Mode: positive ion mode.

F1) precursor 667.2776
{507.2377, 16}
{508.2379, 5} "C35H30N3O+"
{517.2226, 16}
{519.2378, 6}
{520.2444, 14} "C29H34N3O6+"
{521.2521, 68}
{522.2552, 35} "C36H32N3O+"
{523.2642, 9}
{548.2404, 8}
{549.2516, 18}
{550.2517, 7}
{552.2615, 4}
{565.2419, 54} "C30H35N3O8+•"
{566.2490, 20}
{567.2553, 6}
{579.2559, 14}
{580.2668, 63}
{581.2722, 34}
{582.2747, 7}
{593.2387, 82} "C34H33N4O6+ loss of C3H6O2"
{594.2427, 40}
{595.2419, 7}
{603.2211, 10}
{607.2582, 40}
{608.2606, 69} "C35H36N4O6+•"
{609.2678, 28}
{610.2749, 4}
{635.2522, 11} "C36H35N4O7+ loss of CH4O"
{639.2803, 26} "C36H39N4O7+ loss of CO"
{640.2853, 11}
{641.2904, 5}
{664.4703, 5}
{664.5283, 23}
{665.3472, 5}
{665.5384, 14}
{667.2785, 100} "C37H39N4O8+ (precursor)"
Call: C37H39N4O8+; most likely C37H38N4O8 as [M+H]+. No structure assigned. Likely class: Tetrapyrroles and derivatives. Confidence 0.93. Elutes at 320 s.

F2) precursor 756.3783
{203.1256, 6} "C11H20FS+"
{225.0222, 5}
{299.0476, 4}
{311.2484, 5}
{382.2960, 5}
{400.2776, 17}
{421.2318, 5}
{476.2179, 7}
{489.2149, 4}
{501.2271, 9}
{503.2404, 4}
{595.3151, 4}
{597.3427, 5}
{623.3256, 6} "C40H45F2N2S+"
{624.3295, 9}
{634.3196, 56}
{635.3193, 32}
{641.3378, 10} "C40H47F2N2OS+"
{642.3423, 5}
{650.3058, 6}
{651.3262, 12}
{652.3286, 36} "C39H44F2N5S+"
{653.3314, 16}
{654.3376, 7}
{696.3276, 7}
{712.3902, 4}
{738.3675, 100} "C43H50F2N5O2S+ loss of H2O"
{739.3702, 52} "C43H51F2N5O2S+•"
{740.3812, 10}
{752.5941, 6}
{753.3672, 5}
{753.4988, 6}
{753.5441, 5}
{754.5690, 9}
{754.7451, 8}
{756.3808, 14} "C43H52F2N5O3S+ (precursor)"
Call: Formula C43H51F2N5O3S ([M+H]+), rings plus double bonds: 20. No structure assigned. Elutes at 333 s.

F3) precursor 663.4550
{383.1325, 6}
{439.1989, 36}
{440.2038, 10}
{441.2065, 2}
{495.2631, 100}
{496.2668, 31}
{497.2722, 7}
{551.3276, 58} "C34H48O4P+"
{552.3314, 21}
{553.3336, 4}
{607.3909, 31} "C38H56O4P+ loss of C4H8"
{608.3939, 10}
{609.3983, 3}
{626.3748, 2}
{661.4064, 4}
{661.4864, 3}
{661.5402, 7}
{663.4525, 11} "C42H64O4P+ (precursor)"
Call: Tris(2,4-di-tert-butylphenyl)phosphate, C42H63O4P, [M+H]+, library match (level 2). SMILES CC(C)(C)c1ccc(OP(=O)(Oc2ccc(C(C)(C)C)cc2C(C)(C)C)Oc2ccc(C(C)(C)C)cc2C(C)(C)C)c(C(C)(C)C)c1. Compound class: Organic acids and derivatives / Organic phosphoric acids and derivatives. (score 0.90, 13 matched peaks). Elutes at 486 s.

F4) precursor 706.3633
{165.0307, 1}
{177.0726, 1}
{179.0498, 1}
{222.0792, 1} "C9H9FN5O+"
{267.1081, 1}
{277.1327, 1}
{279.1039, 1} "C16H12FN4+"
{311.2857, 1}
{358.1515, 1}
{400.2068, 1}
{400.2978, 1}
{431.2374, 2}
{485.3899, 1}
{486.2437, 1}
{500.2670, 1}
{501.2687, 1}
{573.3018, 1}
{587.5154, 1}
{622.3407, 14}
{623.3412, 4}
{624.3419, 1}
{633.3200, 1}
{634.3156, 1}
{672.4036, 1}
{702.6754, 1}
{703.4338, 1}
{703.5407, 1}
{703.6979, 2}
{704.5078, 2}
{704.5483, 2}
{704.6355, 2}
{704.6979, 1}
{706.3622, 100} "C39H45FN9O3+ (precursor)"
Call: Best formula C39H44FN9O3 as [M+H]+; not identified further. Elutes at 437 s.

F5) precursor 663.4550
{383.1363, 7}
{439.1993, 37}
{440.2018, 10}
{495.2063, 2}
{495.2628, 100}
{496.2680, 36}
{497.2697, 4}
{551.3266, 79} "C34H48O4P+"
{552.3296, 23}
{553.3298, 6}
{607.3917, 43} "C38H56O4P+ loss of C4H8"
{608.3937, 15}
{609.4005, 4}
{626.3801, 3}
{660.3549, 3}
{661.4128, 4}
{661.5377, 11}
{661.5912, 3}
{663.4553, 19} "C42H64O4P+ (precursor)"
Call: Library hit: Tris(2,4-di-tert-butylphenyl)phosphate; C42H63O4P; [M+H]+; CC(C)(C)c1ccc(OP(=O)(Oc2ccc(C(C)(C)C)cc2C(C)(C)C)Oc2ccc(C(C)(C)C)cc2C(C)(C)C)c(C(C)(C)C)c1. Belongs to Organic acids and derivatives / Organic phosphoric acids and derivatives. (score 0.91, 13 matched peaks). Elutes at 482 s.

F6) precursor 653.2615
{109.0726, 5}
{465.2245, 5} "C27H28F3N4+"
{494.2272, 4}
{507.2022, 13} "C28H26F3N4O2+"
{508.2025, 4}
{517.2169, 9} "C28H27F2N6O2+"
{518.2274, 6} "C28H27F3N7+"
{519.2348, 3}
{521.2526, 3}
{522.2604, 14} "C30H32N7O2+"
{523.2610, 4}
{538.2599, 2}
{539.2635, 3}
{549.2473, 19}
{550.2507, 8}
{566.2520, 100} "C34H31F3N5+ loss of CHN3O2"
{567.2525, 40}
{568.2564, 12}
{579.2933, 3}
{580.3062, 3}
{581.3005, 4}
{593.2361, 5} "C33H28F3N8+ loss of C2H4O2"
{594.2501, 3}
{607.2590, 8}
{608.2646, 3}
{609.2676, 6} "C34H32F3N8+ loss of CO2"
{609.3458, 5}
{610.2742, 2}
{611.2855, 5}
{612.2796, 2}
{635.2499, 2}
{635.2792, 3}
{650.5069, 5}
{651.2709, 2}
{651.5178, 3}
{653.2592, 50} "C35H32F3N8O2+ (precursor)"
Call: Formula only (level 4): C35H31F3N8O2, [M+H]+. Elutes at 279 s.

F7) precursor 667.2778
{364.3138, 7}
{507.2340, 11}
{508.2376, 5}
{517.2189, 10} "C29H31N3O6+•"
{518.2332, 5} "C34H32NO4+"
{520.2435, 12} "C29H34N3O6+"
{521.2527, 68}
{522.2584, 22}
{523.2598, 6}
{548.2433, 5} "C35H34NO5+"
{549.2470, 16}
{550.2504, 10}
{551.2612, 7}
{552.2698, 29}
{553.2729, 10}
{565.2412, 45} "C30H35N3O8+•"
{566.2471, 13}
{579.2567, 11}
{580.2682, 57} "C36H38NO6+ loss of CHN3O2"
{581.2681, 25}
{582.2746, 8}
{593.2396, 73} "C34H33N4O6+ loss of C3H6O2"
{594.2407, 25}
{595.2422, 6}
{603.2255, 9}
{607.2543, 31} "C35H35N4O6+ loss of C2H4O2"
{608.2628, 67}
{609.2631, 21}
{610.2670, 7}
{635.2491, 13} "C36H35N4O7+ loss of CH4O"
{639.2812, 26} "C36H39N4O7+ loss of CO"
{640.2814, 9}
{664.5329, 13}
{665.3365, 5}
{665.5368, 9}
{667.2756, 100} "C37H39N4O8+ (precursor)"
Call: C37H39N4O8+; most likely C37H38N4O8 as [M+H]+. No structure assigned. Likely class: Tetrapyrroles and derivatives. Confidence 0.93. Elutes at 317 s.

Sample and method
Source: Moorena bouillonii
Mass spectrometer: impact HD
Run details: setting: Saipan; material: cyanobacterial biomass; extract: dichloromethane-methanol (2:1); latitude and longitude as deposited: 15.16 N, 145.76 E; shrimp association: shrimp
Study: Moorena bouillonii extracts
Tags: Cyanobacterium, Moorena bouillonii
Repository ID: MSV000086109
